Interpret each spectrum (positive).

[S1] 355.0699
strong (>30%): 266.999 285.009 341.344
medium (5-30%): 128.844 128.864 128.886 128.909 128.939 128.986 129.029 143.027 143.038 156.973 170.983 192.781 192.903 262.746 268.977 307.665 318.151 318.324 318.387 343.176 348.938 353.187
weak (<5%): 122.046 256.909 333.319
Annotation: No annotation. Eluted at 2.8 min.

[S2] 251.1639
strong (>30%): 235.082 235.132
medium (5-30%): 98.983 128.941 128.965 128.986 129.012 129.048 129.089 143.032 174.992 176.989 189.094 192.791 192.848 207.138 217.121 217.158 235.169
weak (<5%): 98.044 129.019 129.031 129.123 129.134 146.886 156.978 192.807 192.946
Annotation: The ion is C15H23O3+. Eluted at 6.0 min.
Structure candidates for C15H22O3 [M+H]+, most likely first: Gemfibrozil, Cc1ccc(C)c(OCCCC(C)(C)C(=O)O)c1, p=0.24; other, p=0.76

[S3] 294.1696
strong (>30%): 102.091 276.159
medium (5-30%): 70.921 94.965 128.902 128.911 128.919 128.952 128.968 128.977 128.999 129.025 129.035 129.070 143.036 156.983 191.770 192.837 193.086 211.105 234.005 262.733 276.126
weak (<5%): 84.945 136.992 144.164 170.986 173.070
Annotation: The ion is C16H24NO4+. Eluted at 5.7 min.

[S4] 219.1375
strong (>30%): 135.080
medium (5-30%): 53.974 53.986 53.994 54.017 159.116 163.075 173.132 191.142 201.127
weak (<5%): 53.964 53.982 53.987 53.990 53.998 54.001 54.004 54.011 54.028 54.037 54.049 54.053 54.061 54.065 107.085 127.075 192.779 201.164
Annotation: Assigned ions: 201.127 C14H17O+, 163.075 C10H11O2+, 135.080 C9H11O+. The ion is C14H19O2+. Eluted at 6.0 min.

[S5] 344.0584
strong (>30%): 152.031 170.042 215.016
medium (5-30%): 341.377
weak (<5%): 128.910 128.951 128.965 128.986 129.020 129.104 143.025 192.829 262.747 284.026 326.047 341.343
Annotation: Likely formula C11H15NO10 ([M+Na]+, ion C11H15NNaO10+). Class: Carboxylic acids and derivatives. Eluted at 1.1 min.
Structure candidates for C11H15NO10 [M+Na]+, most likely first: O=C(O)CCC(NC(=O)CC(O)(CC(=O)O)C(=O)O)C(=O)O, p=0.16; O=C(O)CCC(NC(=O)C(O)(CC(=O)O)CC(=O)O)C(=O)O, p=0.05; NC(CCC(=O)OC(CC(=O)O)(CC(=O)O)C(=O)O)C(=O)O, p=0.05; NC(CCC(=O)O)C(=O)OC(CC(=O)O)(CC(=O)O)C(=O)O, p=0.04; other, p=0.70

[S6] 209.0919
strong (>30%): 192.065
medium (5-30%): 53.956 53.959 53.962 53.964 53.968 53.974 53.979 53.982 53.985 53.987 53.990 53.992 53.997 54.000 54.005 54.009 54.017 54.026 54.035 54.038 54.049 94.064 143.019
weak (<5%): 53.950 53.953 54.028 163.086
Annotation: The ion is C10H13N2O3+. Eluted at 2.1 min.

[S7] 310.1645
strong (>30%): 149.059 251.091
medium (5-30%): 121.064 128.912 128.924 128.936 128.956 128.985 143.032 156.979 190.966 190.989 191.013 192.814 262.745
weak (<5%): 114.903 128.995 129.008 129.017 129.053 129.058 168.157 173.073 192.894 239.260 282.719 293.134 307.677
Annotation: Fragments: 251.091 C13H15O5+, 149.059 C9H9O2+, 129.017 C5H5O4+, 121.064 C8H9O+. The ion is C16H24NO5+. Eluted at 4.8 min.

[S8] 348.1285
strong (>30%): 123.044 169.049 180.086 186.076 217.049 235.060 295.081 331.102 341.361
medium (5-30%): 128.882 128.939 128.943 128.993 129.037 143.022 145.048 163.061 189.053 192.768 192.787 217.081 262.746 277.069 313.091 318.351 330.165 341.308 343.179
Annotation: The ion is C14H22NO9+. Eluted at 3.6 min.

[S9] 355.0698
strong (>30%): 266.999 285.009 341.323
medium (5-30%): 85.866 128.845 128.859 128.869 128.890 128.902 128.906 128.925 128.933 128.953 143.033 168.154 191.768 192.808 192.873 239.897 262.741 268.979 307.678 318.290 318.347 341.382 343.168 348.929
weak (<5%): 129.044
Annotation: Not annotated. Eluted at 2.7 min.

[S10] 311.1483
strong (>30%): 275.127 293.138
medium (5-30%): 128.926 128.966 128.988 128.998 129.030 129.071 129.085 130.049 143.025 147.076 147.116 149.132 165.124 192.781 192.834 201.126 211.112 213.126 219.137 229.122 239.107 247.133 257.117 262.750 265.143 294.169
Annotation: Assigned ions: 293.138 C16H21O5+, 275.127 C16H19O4+, 247.133 C15H19O3+, 229.122 C15H17O2+. Likely formula C16H22O6 ([M+H]+, ion C16H23O6+). Eluted at 6.0 min.

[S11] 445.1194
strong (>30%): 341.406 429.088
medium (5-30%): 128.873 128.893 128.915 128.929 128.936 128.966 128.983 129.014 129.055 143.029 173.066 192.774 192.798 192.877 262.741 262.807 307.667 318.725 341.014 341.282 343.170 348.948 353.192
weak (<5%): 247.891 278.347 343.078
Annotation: No confident match or formula. Eluted at 3.0 min.

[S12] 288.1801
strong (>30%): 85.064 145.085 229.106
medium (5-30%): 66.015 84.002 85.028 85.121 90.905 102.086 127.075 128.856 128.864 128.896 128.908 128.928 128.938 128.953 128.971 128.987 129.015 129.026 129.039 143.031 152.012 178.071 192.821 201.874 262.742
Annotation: The ion is C14H26NO5+. Eluted at 4.4 min.

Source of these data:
Sample origin: Homo sapiens
Instrument: LTQ Orbitrap
Study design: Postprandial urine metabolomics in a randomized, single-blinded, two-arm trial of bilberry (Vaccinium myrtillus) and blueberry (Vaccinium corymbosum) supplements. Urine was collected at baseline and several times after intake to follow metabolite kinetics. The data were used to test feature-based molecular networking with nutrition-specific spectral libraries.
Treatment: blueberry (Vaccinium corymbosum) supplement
Method: positive ionization, DDA, LTQ Orbitrap
Time: 120 min
Material: urine
Title: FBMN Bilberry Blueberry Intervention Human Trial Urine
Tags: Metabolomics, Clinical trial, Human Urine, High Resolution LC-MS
